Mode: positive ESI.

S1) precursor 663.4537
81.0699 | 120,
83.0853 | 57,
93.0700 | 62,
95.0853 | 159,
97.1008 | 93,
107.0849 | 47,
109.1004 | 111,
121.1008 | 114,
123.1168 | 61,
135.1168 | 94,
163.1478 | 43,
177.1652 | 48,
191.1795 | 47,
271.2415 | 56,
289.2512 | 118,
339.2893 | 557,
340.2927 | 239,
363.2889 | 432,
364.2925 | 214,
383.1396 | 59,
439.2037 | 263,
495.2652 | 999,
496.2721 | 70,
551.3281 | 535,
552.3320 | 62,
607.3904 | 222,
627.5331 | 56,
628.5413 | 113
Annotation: Ion C42H64O4P+, likely [M+H]+ of C42H63O4P; structure open. Retention 981 s. Energy setting: 30.
Annotated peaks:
- 81.0699 = C6H9+
- 83.0853 = C6H11+
- 93.0700 = C7H9+
- 95.0853 = C7H11+
- 97.1008 = C7H13+
- 107.0849 = C8H11+
- 109.1004 = C8H13+
- 121.1008 = C9H13+
- 123.1168 = C9H15+
- 135.1168 = C10H15+
- 163.1478 = C12H19+
- 191.1795 = C14H23+
- 271.2415 = C20H31+
- 289.2512 = C20H33O+
- 383.1396 = C22H24O4P+
- 439.2037 = C26H32O4P+
- 495.2652 = C30H40O4P+
- 551.3281 = C34H48O4P+
- 607.3904 = C38H56O4P+
Chance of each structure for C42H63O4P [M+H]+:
- Tris(2,4-di-tert-butylphenyl)phosphate, CC(C)(C)c1ccc(OP(=O)(Oc2ccc(C(C)(C)C)cc2C(C)(C)C)Oc2ccc(C(C)(C)C)cc2C(C)(C)C)c(C(C)(C)C)c1, p=0.28
- tris(3,5-ditert-butylphenyl) phosphate, CC(C)(C)c1cc(OP(=O)(Oc2cc(C(C)(C)C)cc(C(C)(C)C)c2)Oc2cc(C(C)(C)C)cc(C(C)(C)C)c2)cc(C(C)(C)C)c1, p=0.04
- tris(2,5-ditert-butylphenyl) phosphate, CC(C)(C)c1ccc(C(C)(C)C)c(OP(=O)(Oc2cc(C(C)(C)C)ccc2C(C)(C)C)Oc2cc(C(C)(C)C)ccc2C(C)(C)C)c1, p=0.03
- something else, p=0.65

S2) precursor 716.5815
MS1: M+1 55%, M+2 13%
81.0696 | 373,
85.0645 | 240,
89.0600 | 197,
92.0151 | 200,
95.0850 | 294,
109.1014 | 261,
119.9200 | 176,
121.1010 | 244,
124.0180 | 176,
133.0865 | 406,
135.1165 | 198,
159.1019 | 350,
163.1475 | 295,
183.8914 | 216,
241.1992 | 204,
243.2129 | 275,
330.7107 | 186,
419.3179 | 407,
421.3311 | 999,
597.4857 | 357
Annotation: Tentative composition C44H78NO6+. Retention 1012 s. Energy setting: 30.
Annotated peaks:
- 81.0696 = C6H9+
- 85.0645 = C5H9O+
- 95.0850 = C7H11+
- 109.1014 = C8H13+
- 121.1010 = C9H13+
- 135.1165 = C10H15+
- 159.1019 = C8H15O3+
- 163.1475 = C12H19+
- 421.3311 = C26H45O4+
- 597.4857 = C39H65O4+

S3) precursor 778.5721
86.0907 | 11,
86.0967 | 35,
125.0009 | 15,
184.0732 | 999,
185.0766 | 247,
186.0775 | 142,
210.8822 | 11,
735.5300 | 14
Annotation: Ion formula C43H82NNaO7P+; adduct and structure open. Another ion of the same compound would help confirm this. Retention 994 s. Energy setting: 30.

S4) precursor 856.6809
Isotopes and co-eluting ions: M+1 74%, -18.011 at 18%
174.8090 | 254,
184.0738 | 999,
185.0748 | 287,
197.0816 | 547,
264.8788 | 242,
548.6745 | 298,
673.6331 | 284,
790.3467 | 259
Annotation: Precursor ion composition C49H95NO8P+; no structure assigned. Retention 1030 s. Energy setting: 30.
Annotated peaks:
- 184.0738 = C5H15NO4P+

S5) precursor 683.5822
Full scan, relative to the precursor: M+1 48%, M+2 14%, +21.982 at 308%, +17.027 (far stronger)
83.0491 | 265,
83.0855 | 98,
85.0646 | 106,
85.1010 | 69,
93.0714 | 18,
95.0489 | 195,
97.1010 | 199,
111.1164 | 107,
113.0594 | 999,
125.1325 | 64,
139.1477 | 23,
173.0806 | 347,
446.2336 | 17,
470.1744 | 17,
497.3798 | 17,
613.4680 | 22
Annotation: Tentative composition C41H79O7+. Another ion of the same compound would help confirm this. Retention 990 s. Energy setting: 30.
Annotated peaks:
- 83.0491 = C5H7O+
- 83.0855 = C6H11+
- 85.0646 = C5H9O+
- 85.1010 = C6H13+
- 95.0489 = C6H7O+
- 97.1010 = C7H13+
- 111.1164 = C8H15+
- 113.0594 = C6H9O2+
- 125.1325 = C9H17+
- 173.0806 = C8H13O4+

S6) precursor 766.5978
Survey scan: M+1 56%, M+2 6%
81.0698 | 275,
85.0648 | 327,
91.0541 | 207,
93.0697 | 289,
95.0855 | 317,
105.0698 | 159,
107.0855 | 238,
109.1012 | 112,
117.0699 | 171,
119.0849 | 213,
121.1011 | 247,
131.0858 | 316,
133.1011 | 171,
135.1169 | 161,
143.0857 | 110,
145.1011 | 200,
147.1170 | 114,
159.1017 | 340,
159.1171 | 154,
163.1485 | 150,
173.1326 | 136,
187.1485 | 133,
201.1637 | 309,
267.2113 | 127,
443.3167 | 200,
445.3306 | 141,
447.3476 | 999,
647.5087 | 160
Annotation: Ion formula C48H80NO6+; adduct and structure open. Retention 1003 s. Energy setting: 30.
Annotated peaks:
- 81.0698 = C6H9+
- 85.0648 = C5H9O+
- 91.0541 = C7H7+
- 93.0697 = C7H9+
- 95.0855 = C7H11+
- 105.0698 = C8H9+
- 107.0855 = C8H11+
- 109.1012 = C8H13+
- 117.0699 = C9H9+
- 119.0849 = C9H11+
- 121.1011 = C9H13+
- 131.0858 = C10H11+
- 133.1011 = C10H13+
- 135.1169 = C10H15+
- 143.0857 = C11H11+
- 145.1011 = C11H13+
- 147.1170 = C11H15+
- 159.1017 = C8H15O3+
- 159.1171 = C12H15+
- 163.1485 = C12H19+
- 173.1326 = C13H17+
- 187.1485 = C14H19+
- 201.1637 = C15H21+
- 445.3306 = C28H45O4+
- 447.3476 = C31H45NO+•

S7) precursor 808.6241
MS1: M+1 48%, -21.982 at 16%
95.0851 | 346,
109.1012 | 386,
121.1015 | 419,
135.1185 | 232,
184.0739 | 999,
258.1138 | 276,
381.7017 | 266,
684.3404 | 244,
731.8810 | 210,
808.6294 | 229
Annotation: Level 4: C47H87NO7P+. Retention 1030 s. Energy setting: 30.
Annotated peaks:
- 95.0851 = C7H11+
- 109.1012 = C8H13+
- 121.1015 = C9H13+
- 184.0739 = C5H15NO4P+
- 808.6294 = C47H87NO7P+ precursor

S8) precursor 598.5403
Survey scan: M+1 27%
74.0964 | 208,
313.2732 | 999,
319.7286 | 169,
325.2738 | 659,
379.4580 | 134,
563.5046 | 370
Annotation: Ion formula C36H72NO5+; adduct and structure open. Class: Glycerolipids. Retention 998 s. Energy setting: 30.
Annotated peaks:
- 313.2732 = C19H37O3+
- 325.2738 = C20H37O3+

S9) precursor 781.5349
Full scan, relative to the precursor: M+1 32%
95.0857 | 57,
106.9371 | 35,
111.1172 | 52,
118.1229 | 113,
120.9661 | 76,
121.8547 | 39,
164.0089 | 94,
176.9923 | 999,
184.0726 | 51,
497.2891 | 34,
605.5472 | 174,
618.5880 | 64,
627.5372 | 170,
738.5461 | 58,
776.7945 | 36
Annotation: Ion formula C42H79NaO9P+; adduct and structure open. Another ion of the same compound would help confirm this. Retention 1003 s. Energy setting: 30.
Annotated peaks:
- 95.0857 = C7H11+
- 111.1172 = C8H15+
- 176.9923 = C3H7NaO5P+
- 605.5472 = C37H74NaO4+

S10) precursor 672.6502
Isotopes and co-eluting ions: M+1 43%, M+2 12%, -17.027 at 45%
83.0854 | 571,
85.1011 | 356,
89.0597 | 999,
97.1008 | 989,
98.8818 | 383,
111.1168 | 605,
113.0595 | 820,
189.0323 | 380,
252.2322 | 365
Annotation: Precursor ion composition C41H86NO5+; no structure assigned. Retention 976 s. Energy setting: 30.
Annotated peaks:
- 83.0854 = C6H11+
- 85.1011 = C6H13+
- 97.1008 = C7H13+
- 111.1168 = C8H15+
- 113.0595 = C6H9O2+
- 252.2322 = C16H30NO+

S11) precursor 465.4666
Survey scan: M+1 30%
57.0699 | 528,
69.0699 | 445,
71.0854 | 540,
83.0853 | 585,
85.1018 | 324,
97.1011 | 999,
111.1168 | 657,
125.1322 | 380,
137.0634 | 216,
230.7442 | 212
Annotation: Tentative composition C31H61O2+. Retention 998 s. Energy setting: 30.
Annotated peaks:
- 57.0699 = C4H9+
- 69.0699 = C5H9+
- 71.0854 = C5H11+
- 83.0853 = C6H11+
- 85.1018 = C6H13+
- 97.1011 = C7H13+
- 111.1168 = C8H15+
- 125.1322 = C9H17+

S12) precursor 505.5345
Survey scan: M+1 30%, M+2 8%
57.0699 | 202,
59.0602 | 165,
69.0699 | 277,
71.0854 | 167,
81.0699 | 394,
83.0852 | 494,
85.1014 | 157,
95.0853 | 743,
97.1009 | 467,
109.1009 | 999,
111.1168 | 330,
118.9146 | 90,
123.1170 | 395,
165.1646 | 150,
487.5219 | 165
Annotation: Tentative composition C35H69O+. Retention 1022 s. Energy setting: 30.
Annotated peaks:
- 57.0699 = C4H9+
- 69.0699 = C5H9+
- 71.0854 = C5H11+
- 81.0699 = C6H9+
- 83.0852 = C6H11+
- 85.1014 = C6H13+
- 95.0853 = C7H11+
- 97.1009 = C7H13+
- 109.1009 = C8H13+
- 111.1168 = C8H15+
- 123.1170 = C9H15+
- 487.5219 = C35H67+
Chance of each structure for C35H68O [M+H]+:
- pentatriaconta-9,26-dien-18-ol, CCCCCCCCC=CCCCCCCCC(O)CCCCCCCC=CCCCCCCCC, p=0.07
- pentatriacont-26-en-2-one, CCCCCCCCC=CCCCCCCCCCCCCCCCCCCCCCCCC(C)=O, p=0.04
- something else, p=0.89

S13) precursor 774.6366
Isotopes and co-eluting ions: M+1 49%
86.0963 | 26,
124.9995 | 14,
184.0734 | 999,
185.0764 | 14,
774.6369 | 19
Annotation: [M+H]+ of PC O-36:1, C44H88NO7P. Retention 987 s. Energy setting: 30.
Annotated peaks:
- 184.0734 = C5H15NO4P+
- 774.6369 = C44H89NO7P+ precursor

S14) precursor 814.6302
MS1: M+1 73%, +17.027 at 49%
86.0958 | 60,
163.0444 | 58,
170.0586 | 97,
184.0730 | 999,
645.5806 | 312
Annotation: Lipid: PC 38:2 (C46H88NO8P, [M+H]+). Retention 997 s. Energy setting: 30.
Annotated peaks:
- 86.0958 = C5H12N+
- 184.0730 = C5H15NO4P+
- 645.5806 = C42H77O4+

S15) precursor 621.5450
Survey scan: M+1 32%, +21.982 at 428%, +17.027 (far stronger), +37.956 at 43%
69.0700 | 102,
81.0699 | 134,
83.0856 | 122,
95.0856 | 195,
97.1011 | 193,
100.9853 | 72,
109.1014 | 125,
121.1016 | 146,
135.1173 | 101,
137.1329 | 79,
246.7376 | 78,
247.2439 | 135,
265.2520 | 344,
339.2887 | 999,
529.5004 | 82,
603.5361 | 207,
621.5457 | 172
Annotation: Ion C39H73O5+, likely [M+H]+ of C39H72O5; structure open. Retention 1022 s. Energy setting: 30.
Annotated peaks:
- 69.0700 = C5H9+
- 81.0699 = C6H9+
- 83.0856 = C6H11+
- 95.0856 = C7H11+
- 97.1011 = C7H13+
- 109.1014 = C8H13+
- 121.1016 = C9H13+
- 135.1173 = C10H15+
- 137.1329 = C10H17+
- 265.2520 = C18H33O+
- 339.2887 = C21H39O3+
- 621.5457 = C39H73O5+ precursor

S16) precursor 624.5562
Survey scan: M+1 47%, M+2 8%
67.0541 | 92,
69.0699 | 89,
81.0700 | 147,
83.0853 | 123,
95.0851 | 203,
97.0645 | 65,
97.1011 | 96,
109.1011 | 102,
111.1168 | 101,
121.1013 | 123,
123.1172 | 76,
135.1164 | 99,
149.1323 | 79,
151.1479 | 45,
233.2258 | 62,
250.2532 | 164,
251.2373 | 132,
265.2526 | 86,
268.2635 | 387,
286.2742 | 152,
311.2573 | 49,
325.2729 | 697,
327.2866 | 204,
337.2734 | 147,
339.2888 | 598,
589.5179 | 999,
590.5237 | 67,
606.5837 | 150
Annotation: Ion formula C38H74NO5+; adduct and structure open. Retention 1005 s. Energy setting: 30.
Annotated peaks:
- 67.0541 = C5H7+
- 69.0699 = C5H9+
- 81.0700 = C6H9+
- 83.0853 = C6H11+
- 95.0851 = C7H11+
- 97.0645 = C6H9O+
- 97.1011 = C7H13+
- 109.1011 = C8H13+
- 111.1168 = C8H15+
- 121.1013 = C9H13+
- 123.1172 = C9H15+
- 135.1164 = C10H15+
- 149.1323 = C11H17+
- 151.1479 = C11H19+
- 233.2258 = C17H29+
- 250.2532 = C17H32N+
- 251.2373 = C17H31O+
- 265.2526 = C18H33O+
- 268.2635 = C17H34NO+
- 286.2742 = C17H36NO2+
- 311.2573 = C19H35O3+
- 325.2729 = C20H37O3+
- 337.2734 = C21H37O3+
- 339.2888 = C21H39O3+
- 589.5179 = C38H69O4+

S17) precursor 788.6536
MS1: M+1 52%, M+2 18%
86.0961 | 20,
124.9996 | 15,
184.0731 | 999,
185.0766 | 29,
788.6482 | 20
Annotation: Ion C45H91NO7P+, likely [M+H]+ of C45H90NO7P; structure open. Retention 1022 s. Energy setting: 30.
Annotated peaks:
- 184.0731 = C5H15NO4P+
- 788.6482 = C45H91NO7P+ precursor

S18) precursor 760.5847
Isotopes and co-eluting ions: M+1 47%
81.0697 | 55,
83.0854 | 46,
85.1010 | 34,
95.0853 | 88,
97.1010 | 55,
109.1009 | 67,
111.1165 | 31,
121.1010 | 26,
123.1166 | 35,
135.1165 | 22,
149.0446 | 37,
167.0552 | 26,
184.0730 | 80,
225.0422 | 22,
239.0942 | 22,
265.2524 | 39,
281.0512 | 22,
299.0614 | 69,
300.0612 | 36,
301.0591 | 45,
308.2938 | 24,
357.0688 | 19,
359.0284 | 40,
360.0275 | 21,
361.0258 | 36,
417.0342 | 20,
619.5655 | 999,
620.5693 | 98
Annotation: Ion formula C42H83NO8P+; adduct and structure open. Retention 996 s. Energy setting: 30.
Annotated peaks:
- 81.0697 = C6H9+
- 83.0854 = C6H11+
- 95.0853 = C7H11+
- 97.1010 = C7H13+
- 109.1009 = C8H13+
- 184.0730 = C5H15NO4P+
- 619.5655 = C40H75O4+

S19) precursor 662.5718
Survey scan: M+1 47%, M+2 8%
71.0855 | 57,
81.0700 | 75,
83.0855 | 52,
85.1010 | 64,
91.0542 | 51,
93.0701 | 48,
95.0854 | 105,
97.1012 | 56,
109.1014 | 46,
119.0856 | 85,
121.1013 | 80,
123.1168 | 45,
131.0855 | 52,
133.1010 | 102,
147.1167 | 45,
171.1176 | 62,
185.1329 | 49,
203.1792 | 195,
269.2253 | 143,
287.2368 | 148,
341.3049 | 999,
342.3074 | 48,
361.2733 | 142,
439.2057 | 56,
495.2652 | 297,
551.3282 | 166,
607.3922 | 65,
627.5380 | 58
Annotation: Level 3: C41H72O5 | [M+NH4]+ | DG 18:0_20:4 or isomer. Retention 1026 s. Energy setting: 30.
Annotated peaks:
- 91.0542 = C7H7+
- 93.0701 = C7H9+
- 95.0854 = C7H11+
- 97.1012 = C7H13+
- 109.1014 = C8H13+
- 119.0856 = C9H11+
- 121.1013 = C9H13+
- 123.1168 = C9H15+
- 131.0855 = C10H11+
- 133.1010 = C10H13+
- 147.1167 = C11H15+
- 185.1329 = C14H17+
- 203.1792 = C15H23+
- 269.2253 = C20H29+
- 287.2368 = C20H31O+
- 341.3049 = C21H41O3+
- 361.2733 = C23H37O3+

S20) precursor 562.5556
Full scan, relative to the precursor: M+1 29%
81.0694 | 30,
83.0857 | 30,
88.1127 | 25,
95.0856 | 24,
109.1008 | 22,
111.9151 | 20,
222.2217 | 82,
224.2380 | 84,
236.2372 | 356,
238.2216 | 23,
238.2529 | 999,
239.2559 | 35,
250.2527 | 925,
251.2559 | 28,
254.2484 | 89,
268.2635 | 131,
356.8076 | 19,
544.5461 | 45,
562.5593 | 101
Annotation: Ion formula C37H72NO2+; adduct and structure open. Retention 993 s. Energy setting: 30.
Annotated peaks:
- 222.2217 = C15H28N+
- 236.2372 = C16H30N+
- 238.2529 = C16H32N+
- 250.2527 = C17H32N+
- 268.2635 = C17H34NO+
- 562.5593 = C37H72NO2+ precursor

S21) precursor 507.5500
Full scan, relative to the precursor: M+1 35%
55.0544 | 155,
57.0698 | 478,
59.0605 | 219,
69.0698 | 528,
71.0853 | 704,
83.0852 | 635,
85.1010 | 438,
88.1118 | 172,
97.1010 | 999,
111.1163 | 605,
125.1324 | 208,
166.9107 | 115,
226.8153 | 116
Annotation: Tentative composition C35H71O+. Retention 977 s. Energy setting: 30.
Annotated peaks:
- 55.0544 = C4H7+
- 57.0698 = C4H9+
- 69.0698 = C5H9+
- 71.0853 = C5H11+
- 83.0852 = C6H11+
- 85.1010 = C6H13+
- 97.1010 = C7H13+
- 111.1163 = C8H15+
- 125.1324 = C9H17+
Chance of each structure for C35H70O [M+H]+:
- 6-pentatriacontanone, CCCCCCCCCCCCCCCCCCCCCCCCCCCCCC(=O)CCCCC, p=0.05
- 18-pentatriacontanone, CCCCCCCCCCCCCCCCCC(=O)CCCCCCCCCCCCCCCCC, p=0.04
- pentatriacontan-16-one, CCCCCCCCCCCCCCCCCCCC(=O)CCCCCCCCCCCCCCC, p=0.04
- pentatriacontan-8-one, CCCCCCCCCCCCCCCCCCCCCCCCCCCC(=O)CCCCCCC, p=0.04
- something else, p=0.83

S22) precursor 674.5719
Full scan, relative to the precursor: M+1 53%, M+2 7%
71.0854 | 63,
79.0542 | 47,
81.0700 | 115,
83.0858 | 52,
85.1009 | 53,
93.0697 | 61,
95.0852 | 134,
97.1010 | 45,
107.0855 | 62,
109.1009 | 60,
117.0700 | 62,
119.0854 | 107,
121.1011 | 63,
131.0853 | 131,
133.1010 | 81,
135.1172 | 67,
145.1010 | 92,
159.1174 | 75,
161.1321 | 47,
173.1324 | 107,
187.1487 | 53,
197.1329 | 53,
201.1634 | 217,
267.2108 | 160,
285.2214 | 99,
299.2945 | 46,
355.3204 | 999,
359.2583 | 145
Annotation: Ion C42H76NO5+, likely [M+NH4]+ of C42H72O5; structure open. Class: Glycerolipids. Retention 1014 s. Energy setting: 30.
Annotated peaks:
- 71.0854 = C5H11+
- 79.0542 = C6H7+
- 81.0700 = C6H9+
- 83.0858 = C6H11+
- 85.1009 = C6H13+
- 93.0697 = C7H9+
- 95.0852 = C7H11+
- 97.1010 = C7H13+
- 107.0855 = C8H11+
- 109.1009 = C8H13+
- 117.0700 = C9H9+
- 119.0854 = C9H11+
- 121.1011 = C9H13+
- 131.0853 = C10H11+
- 133.1010 = C10H13+
- 135.1172 = C10H15+
- 145.1010 = C11H13+
- 159.1174 = C12H15+
- 161.1321 = C12H17+
- 173.1324 = C13H17+
- 187.1487 = C14H19+
- 197.1329 = C15H17+
- 201.1634 = C15H21+
- 267.2108 = C20H27+
- 285.2214 = C20H29O+
- 299.2945 = C19H39O2+
- 355.3204 = C22H43O3+
- 359.2583 = C23H35O3+

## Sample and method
Species: Caenorhabditis elegans
Acquired on: Thermo Orbitrap ID-X Tribrid
Genotype: wild type
Method: positive mode lipidomics, C18
Medium: NGM plates with OP50, 51 mM NaCl
Material: whole worms (day 1 adults)
Time: day 1 adult
This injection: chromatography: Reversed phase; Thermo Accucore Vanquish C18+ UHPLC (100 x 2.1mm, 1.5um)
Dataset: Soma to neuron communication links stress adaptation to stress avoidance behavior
